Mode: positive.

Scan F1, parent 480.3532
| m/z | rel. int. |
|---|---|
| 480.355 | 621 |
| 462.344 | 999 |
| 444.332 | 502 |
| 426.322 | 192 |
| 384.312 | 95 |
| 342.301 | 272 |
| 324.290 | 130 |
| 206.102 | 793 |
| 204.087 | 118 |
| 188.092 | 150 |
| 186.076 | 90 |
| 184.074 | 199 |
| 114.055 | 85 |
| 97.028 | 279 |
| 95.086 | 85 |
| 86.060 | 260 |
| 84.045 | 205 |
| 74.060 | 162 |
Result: Composition C24H50NO8+; not identified further. Estimated probability 0.98. Retention time: 4.0 min.
Assigned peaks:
  480.355 C24H50NO8+ (precursor)
  462.344 C24H48NO7+ (H2O lost)
  444.332 C24H46NO6+ (2 H2O lost)
  426.322 C24H44NO5+ (3 H2O lost)
  384.312 C22H42NO4+ (C2H8O4 lost)
  342.301 C20H40NO3+
  206.102 C8H16NO5+
  204.087 C8H14NO5+
  188.092 C8H14NO4+
  186.076 C8H12NO4+
  184.074 C9H12O4+•
  114.055 C5H8NO2+
  97.028 C5H5O2+
  95.086 C7H11+
  86.060 C4H8NO+
  84.045 C4H6NO+
  74.060 C3H8NO+

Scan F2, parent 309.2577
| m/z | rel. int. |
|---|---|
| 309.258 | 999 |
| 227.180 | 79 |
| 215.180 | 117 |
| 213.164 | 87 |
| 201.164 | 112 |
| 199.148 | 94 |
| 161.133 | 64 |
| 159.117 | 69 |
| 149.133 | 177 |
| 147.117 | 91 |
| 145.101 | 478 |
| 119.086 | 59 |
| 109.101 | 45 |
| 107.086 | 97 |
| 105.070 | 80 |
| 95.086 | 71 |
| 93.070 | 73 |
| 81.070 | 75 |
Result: Composition C23H33+; not identified further. This ion alone may not settle the call. Estimated probability 0.96. Retention time: 4.0 min.
Assigned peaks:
  309.258 C23H33+ (precursor)
  227.180 C17H23+ (C6H10 lost)
  215.180 C16H23+ (C7H10 lost)
  213.164 C16H21+ (C7H12 lost)
  201.164 C15H21+
  199.148 C15H19+
  161.133 C12H17+
  159.117 C12H15+
  149.133 C11H17+
  147.117 C11H15+
  145.101 C11H13+
  119.086 C9H11+
  109.101 C8H13+
  107.086 C8H11+
  105.070 C8H9+
  95.086 C7H11+
  93.070 C7H9+
  81.070 C6H9+

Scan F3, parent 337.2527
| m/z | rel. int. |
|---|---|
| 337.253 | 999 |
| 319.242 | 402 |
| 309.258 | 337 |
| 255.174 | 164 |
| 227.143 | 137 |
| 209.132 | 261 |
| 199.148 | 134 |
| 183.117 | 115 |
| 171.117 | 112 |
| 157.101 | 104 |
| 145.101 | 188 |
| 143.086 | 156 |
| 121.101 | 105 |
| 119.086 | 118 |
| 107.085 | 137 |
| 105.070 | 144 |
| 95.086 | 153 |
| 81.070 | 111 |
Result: Composition C24H33O+; not identified further. Estimated probability 0.90. Retention time: 4.0 min.
Assigned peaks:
  337.253 C24H33O+ (precursor)
  319.242 C24H31+ (H2O lost)
  309.258 C23H33+ (CO lost)
  255.174 C18H23O+ (C6H10 lost)
  227.143 C16H19O+
  209.132 C16H17+
  199.148 C15H19+
  183.117 C14H15+
  171.117 C13H15+
  157.101 C12H13+
  145.101 C11H13+
  143.086 C11H11+
  119.086 C9H11+
  107.085 C8H11+
  105.070 C8H9+
  95.086 C7H11+
  81.070 C6H9+

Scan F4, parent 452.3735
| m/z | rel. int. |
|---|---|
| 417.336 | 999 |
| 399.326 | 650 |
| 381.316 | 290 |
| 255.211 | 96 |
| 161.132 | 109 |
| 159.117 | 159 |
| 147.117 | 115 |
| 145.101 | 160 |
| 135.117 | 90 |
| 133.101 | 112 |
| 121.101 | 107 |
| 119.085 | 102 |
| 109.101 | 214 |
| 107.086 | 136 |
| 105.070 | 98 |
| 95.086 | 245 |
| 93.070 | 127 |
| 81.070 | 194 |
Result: Composition C27H50NO4+; not identified further. Likely class: Steroids and steroid derivatives. Estimated probability 0.94. Retention time: 4.0 min.
Assigned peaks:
  417.336 C27H45O3+ (H2O + NH3 lost)
  399.326 C27H43O2+ (2 H2O + NH3 lost)
  381.316 C27H41O+ (H9NO3 lost)
  161.132 C12H17+
  159.117 C12H15+
  147.117 C11H15+
  145.101 C11H13+
  119.085 C9H11+
  109.101 C8H13+
  107.086 C8H11+
  105.070 C8H9+
  95.086 C7H11+
  93.070 C7H9+
  81.070 C6H9+

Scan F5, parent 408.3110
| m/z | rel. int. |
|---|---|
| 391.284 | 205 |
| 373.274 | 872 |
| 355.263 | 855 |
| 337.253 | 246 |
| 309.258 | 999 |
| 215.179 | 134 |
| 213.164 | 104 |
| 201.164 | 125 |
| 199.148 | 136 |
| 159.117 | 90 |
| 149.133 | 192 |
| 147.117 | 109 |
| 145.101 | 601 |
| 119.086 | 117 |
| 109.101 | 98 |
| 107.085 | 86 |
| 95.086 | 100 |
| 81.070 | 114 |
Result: Neutral formula C24H38O4 ([M+NH4]+); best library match 12-Ketolithocholic acid, SMILES CC(CCC(=O)O)C1CCC2C3CCC4CC(O)CCC4(C)C3CC(=O)C12C. No standard was run, so an isomer is possible. Retention time: 4.0 min.
Assigned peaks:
  391.284 C24H39O4+ (NH3 lost)
  373.274 C24H37O3+ (H2O + NH3 lost)
  355.263 C24H35O2+ (2 H2O + NH3 lost)
  337.253 C24H33O+ (H9NO3 lost)
  309.258 C23H33+ (CH9NO4 lost)
  215.179 C16H23+
  213.164 C16H21+
  201.164 C15H21+
  199.148 C15H19+
  159.117 C12H15+
  149.133 C11H17+
  147.117 C11H15+
  145.101 C11H13+
  119.086 C9H11+
  109.101 C8H13+
  107.085 C8H11+
  95.086 C7H11+
  81.070 C6H9+

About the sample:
Organisms in the study include: Homo sapiens, Solanum lycopersicum
Acquired on: Q Exactive
Method: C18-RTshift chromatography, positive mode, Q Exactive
Material: mixture of extracts
Group: mixture percent fecal 1_fecal 2_tomato_serum: 40_20_20_20
Extract: 70/30 methanol/water, SPE
Study: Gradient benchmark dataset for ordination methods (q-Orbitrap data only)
